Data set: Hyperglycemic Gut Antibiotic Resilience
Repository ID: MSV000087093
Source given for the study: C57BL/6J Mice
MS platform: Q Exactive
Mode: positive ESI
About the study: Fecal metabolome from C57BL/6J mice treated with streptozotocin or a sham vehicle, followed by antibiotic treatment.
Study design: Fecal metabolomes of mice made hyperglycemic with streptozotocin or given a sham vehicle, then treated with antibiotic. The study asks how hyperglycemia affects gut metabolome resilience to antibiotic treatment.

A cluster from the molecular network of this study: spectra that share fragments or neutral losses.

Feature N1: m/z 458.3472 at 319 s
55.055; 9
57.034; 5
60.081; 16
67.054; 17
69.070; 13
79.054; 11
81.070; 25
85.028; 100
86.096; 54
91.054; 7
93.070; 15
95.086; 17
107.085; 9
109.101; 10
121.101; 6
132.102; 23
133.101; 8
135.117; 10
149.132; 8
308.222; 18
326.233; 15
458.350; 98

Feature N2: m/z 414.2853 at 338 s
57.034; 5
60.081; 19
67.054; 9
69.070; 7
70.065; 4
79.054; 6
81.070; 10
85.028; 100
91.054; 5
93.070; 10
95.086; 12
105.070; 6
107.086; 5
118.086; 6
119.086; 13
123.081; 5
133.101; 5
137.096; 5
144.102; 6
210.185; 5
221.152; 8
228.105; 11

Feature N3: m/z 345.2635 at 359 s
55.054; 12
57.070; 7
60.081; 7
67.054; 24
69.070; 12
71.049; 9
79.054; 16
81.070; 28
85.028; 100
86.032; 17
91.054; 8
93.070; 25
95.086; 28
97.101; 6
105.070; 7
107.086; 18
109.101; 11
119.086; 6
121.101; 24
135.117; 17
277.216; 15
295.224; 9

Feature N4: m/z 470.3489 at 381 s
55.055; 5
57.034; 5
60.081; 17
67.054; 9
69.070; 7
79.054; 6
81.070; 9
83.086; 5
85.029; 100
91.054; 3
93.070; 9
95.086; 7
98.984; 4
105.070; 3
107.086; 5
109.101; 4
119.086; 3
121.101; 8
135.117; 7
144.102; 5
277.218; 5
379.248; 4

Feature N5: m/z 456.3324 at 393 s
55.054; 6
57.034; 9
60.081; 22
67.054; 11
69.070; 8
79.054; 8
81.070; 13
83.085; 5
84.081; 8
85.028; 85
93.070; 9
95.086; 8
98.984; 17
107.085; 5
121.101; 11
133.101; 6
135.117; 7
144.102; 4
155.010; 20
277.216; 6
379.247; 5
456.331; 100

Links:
N5 to N4: +14.017, +CH2
N2 to N4: +56.064, +C4H8
N3 to N4: +125.085, +C7H11NO
N1 to N4: +12.002, +C

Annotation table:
N5: Fragments: 121.101 C9H13+, 85.028 C4H5O2+, 81.070 C6H9+, 67.054 C5H7+, 60.081 C3H10N+, 57.034 C3H5O+. CAR 18:2;O2, C25H45NO6, [M+H]+; acylcarnitine by its class-specific fragments.
N4: CAR 19:2;O2, C26H47NO6, [M+H]+; acylcarnitine by its class-specific fragments.
N2: [M+H]+ of CAR 15:2;O2, C22H39NO6 (rule-based lipid annotation).
N3: Likely formula C19H36O5 ([M+H]+, ion C19H37O5+).
N1: Fragments: 132.102 C6H14NO2+, 86.096 C5H12N+, 85.028 C4H5O2+, 81.070 C6H9+. [M+H]+ of CAR 18:1;O2, C25H47NO6 (rule-based lipid annotation).
